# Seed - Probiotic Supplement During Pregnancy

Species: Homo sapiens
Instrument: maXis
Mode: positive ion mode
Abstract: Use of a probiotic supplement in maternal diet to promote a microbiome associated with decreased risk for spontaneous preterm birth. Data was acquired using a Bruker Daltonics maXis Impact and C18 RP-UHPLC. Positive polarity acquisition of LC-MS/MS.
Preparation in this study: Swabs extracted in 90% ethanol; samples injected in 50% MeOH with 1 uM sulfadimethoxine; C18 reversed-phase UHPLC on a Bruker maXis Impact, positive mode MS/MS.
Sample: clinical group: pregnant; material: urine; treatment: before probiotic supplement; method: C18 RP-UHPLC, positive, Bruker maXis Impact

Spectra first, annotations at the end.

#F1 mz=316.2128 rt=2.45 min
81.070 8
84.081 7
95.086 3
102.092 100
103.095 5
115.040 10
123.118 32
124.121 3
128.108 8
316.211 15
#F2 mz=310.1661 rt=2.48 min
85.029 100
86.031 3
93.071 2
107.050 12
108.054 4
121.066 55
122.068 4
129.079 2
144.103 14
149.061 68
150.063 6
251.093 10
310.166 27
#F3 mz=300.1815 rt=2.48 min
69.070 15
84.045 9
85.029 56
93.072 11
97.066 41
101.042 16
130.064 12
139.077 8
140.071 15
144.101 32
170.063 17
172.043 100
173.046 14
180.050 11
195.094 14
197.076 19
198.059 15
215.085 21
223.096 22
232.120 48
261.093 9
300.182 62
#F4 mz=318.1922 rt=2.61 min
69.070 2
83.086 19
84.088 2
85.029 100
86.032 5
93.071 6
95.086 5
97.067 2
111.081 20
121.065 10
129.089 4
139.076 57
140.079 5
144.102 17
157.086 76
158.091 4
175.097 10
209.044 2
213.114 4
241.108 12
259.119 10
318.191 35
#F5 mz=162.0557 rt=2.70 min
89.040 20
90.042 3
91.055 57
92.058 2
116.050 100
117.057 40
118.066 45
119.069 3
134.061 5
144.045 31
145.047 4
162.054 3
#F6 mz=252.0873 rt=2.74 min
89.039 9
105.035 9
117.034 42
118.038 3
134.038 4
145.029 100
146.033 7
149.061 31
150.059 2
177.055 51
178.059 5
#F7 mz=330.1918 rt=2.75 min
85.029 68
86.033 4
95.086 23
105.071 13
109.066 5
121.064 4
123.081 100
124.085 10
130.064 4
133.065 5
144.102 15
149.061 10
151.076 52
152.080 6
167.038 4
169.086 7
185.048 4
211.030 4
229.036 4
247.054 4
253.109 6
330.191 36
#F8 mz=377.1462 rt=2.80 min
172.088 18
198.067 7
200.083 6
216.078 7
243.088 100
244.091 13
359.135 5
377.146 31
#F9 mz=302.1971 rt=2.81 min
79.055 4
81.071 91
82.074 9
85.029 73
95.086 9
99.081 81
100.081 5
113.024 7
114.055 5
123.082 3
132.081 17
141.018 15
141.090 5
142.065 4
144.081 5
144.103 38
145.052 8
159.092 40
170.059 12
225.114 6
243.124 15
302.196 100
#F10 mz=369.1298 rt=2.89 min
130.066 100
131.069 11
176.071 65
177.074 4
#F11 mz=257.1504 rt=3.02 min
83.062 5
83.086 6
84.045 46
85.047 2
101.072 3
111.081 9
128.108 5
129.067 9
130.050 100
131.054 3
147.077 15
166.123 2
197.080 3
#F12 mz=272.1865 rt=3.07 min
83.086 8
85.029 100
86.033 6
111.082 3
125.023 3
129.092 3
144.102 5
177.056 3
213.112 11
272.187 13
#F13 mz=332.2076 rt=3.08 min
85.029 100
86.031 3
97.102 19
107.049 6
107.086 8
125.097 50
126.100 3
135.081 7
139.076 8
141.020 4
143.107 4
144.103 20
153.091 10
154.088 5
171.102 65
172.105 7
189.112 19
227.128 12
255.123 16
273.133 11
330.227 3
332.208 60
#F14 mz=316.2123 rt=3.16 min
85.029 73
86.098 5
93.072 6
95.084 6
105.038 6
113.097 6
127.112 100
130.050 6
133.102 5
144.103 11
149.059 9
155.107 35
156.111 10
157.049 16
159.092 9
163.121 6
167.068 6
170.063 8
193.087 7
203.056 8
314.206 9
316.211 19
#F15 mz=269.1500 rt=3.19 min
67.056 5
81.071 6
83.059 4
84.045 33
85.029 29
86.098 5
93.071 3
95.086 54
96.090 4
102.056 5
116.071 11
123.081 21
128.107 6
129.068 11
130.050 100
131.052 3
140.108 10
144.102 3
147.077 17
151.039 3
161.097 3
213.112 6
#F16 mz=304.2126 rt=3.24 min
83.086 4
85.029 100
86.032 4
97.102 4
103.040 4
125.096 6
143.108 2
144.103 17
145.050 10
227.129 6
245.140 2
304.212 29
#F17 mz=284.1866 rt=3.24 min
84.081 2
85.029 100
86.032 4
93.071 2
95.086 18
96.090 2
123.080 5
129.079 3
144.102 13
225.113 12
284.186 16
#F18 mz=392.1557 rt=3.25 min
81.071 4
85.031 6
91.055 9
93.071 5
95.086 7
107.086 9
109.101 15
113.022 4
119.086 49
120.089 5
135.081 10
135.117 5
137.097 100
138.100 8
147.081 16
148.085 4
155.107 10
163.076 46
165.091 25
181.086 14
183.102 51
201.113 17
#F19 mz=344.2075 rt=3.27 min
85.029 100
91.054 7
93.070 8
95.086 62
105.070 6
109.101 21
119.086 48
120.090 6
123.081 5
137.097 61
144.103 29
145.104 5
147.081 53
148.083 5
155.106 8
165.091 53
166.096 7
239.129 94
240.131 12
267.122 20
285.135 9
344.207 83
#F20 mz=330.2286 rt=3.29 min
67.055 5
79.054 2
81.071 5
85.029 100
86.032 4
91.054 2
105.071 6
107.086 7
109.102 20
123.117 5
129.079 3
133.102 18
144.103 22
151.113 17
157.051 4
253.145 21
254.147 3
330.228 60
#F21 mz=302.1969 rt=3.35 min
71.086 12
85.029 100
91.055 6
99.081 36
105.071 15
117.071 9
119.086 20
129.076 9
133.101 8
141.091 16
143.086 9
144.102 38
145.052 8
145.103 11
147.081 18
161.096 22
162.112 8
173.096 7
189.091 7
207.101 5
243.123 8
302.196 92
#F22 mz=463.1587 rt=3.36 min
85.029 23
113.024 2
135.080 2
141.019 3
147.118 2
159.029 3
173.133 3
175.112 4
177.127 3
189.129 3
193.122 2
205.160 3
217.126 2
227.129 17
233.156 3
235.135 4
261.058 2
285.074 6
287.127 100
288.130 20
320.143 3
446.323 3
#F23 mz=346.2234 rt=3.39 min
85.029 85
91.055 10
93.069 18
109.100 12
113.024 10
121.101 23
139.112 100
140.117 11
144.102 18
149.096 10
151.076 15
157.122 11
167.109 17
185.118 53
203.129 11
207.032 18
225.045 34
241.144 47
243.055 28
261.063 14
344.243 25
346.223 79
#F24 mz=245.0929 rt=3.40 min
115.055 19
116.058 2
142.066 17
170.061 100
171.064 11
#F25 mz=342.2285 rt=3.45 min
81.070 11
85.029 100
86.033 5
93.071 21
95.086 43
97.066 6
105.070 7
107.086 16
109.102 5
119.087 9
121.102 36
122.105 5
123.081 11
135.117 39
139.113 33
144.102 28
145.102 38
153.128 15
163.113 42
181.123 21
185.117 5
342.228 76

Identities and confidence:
F1 (316.2128): Ion C16H30NO5+, likely [M+H]+ of C16H29NO5; structure open. Likely class: Fatty Acyls.
Ranked candidates for C16H29NO5 [M+H]+: COC(=O)CCC(=O)OCCN1C(C)(C)CC(O)CC1(C)C (11%) | CC1(C)CC(OC(=O)CCCC(=O)O)CC(C)(C)N1CCO (in silico) (3%) | COC(=O)CCC(=O)OC1CC(C)(C)N(CCO)C(C)(C)C1 (in silico) (3%) | other (83%)
F2 (310.1661): The ion is C16H24NO5+.
F3 (300.1815): Lipid: CAR 8:2;O (C15H25NO5, [M+H]+).
F4 (318.1922): acylcarnitine; CAR 8:1;O2; C15H27NO6; [M+H]+.
F5 (162.0557): Putatively Indole-3-carboxylic acid (C9H7NO2, [M+H]+): O=C(O)c1c[nH]c2ccccc12. (Organoheterocyclic compounds / Indoles and derivatives)
F6 (252.0873): The ion is C12H14NO5+.
F7 (330.1918): Fragments are those of a acylcarnitine. Mass fits CAR 9:2;O2, C16H27NO6, as [M+H]+.
F8 (377.1462): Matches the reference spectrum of Riboflavin. Formula C17H20N4O6, ion [M+H]+, structure Cc1cc2nc3c(=O)[nH]c(=O)nc-3n(CC(O)C(O)C(O)CO)c2cc1C.
F9 (302.1971): Level 3: CAR 8:1;O | C15H27NO5 | [M+H]+.
F10 (369.1298): Ion C16H21N2O8+, likely [M+NH4]+ of C16H17NO8; structure open.
Ranked candidates for C16H17NO8 [M+NH4]+: O=C(O)Cc1cn(C2OC(C(=O)O)C(O)C(O)C2O)c2ccccc12 (in silico) (13%) | Indolylacetylglucuronide, O=C(Cc1c[nH]c2ccccc12)OC1OC(C(=O)O)C(O)C(O)C1O (5%) | other (82%)
F11 (257.1504): Ion C12H21N2O4+, likely [M+H]+ of C12H20N2O4; structure open. Likely class: Carboxylic acids and derivatives.
Ranked candidates for C12H20N2O4 [M+H]+: N(2)-[(2E)-3-methylhex-2-enoyl]-glutamine, CCCC(C)=CC(=O)NC(CCC(N)=O)C(=O)O (17%) | 5-amino-2-(hept-2-enoylamino)-5-oxopentanoic acid, CCCCC=CC(=O)NC(CCC(N)=O)C(=O)O (in silico) (6%) | other (77%)
F12 (272.1865): Level 3: CAR 7:1 | C14H25NO4 | [M+H]+.
F13 (332.2076): CAR 9:1;O2, C16H29NO6, [M+H]+; acylcarnitine by its class-specific fragments.
F14 (316.2123): CAR 9:1;O, C16H29NO5, [M+H]+; acylcarnitine by its class-specific fragments.
F15 (269.1500): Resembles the [M+H]+ spectrum of a known compound (CCCC=CC(=O)NC(CCC(N)=O)C(=O)O, m/z 243.1339); the precursor differs by +C2H2. Formula C13H20N2O4, [M+H]+. Likely change: C2H2 more (two carbons and a double bond). Treat the relationship as a lead only.
F16 (304.2126): Lipid: CAR 8:0;O (C15H29NO5, [M+H]+).
F17 (284.1866): CAR 8:2, C15H25NO4, [M+H]+; acylcarnitine by its class-specific fragments.
F18 (392.1557): Ion C16H26NO10+, likely [M+NH4]+ of C16H22O10; structure open.
F19 (344.2075): Level 3: CAR 10:2;O2 | C17H29NO6 | [M+H]+.
F20 (330.2286): acylcarnitine; CAR 10:1;O; C17H31NO5; [M+H]+.
F21 (302.1969): Lipid: CAR 8:1;O (C15H27NO5, [M+H]+).
F22 (463.1587): Ion C21H28NaO10+, likely [M+Na]+ of C21H28O10; structure open.
F23 (346.2234): CAR 10:1;O2, C17H31NO6, [M+H]+; acylcarnitine by its class-specific fragments.
F24 (245.0929): Ion C13H13N2O3+, likely [M+H]+ of C13H12N2O3; structure open. Likely class: Carboxylic acids and derivatives.
Ranked candidates for C13H12N2O3 [M+H]+: Indolyl-3-acryloylglycine, O=C(O)CNC(=O)C=Cc1c[nH]c2ccccc12 (30%) | 2-[3-(1H-indol-2-yl)prop-2-enoylamino]acetic acid, O=C(O)CNC(=O)C=Cc1cc2ccccc2[nH]1 (18%) | other (52%)
F25 (342.2285): CAR 11:2;O, C18H31NO5, [M+H]+; acylcarnitine by its class-specific fragments.
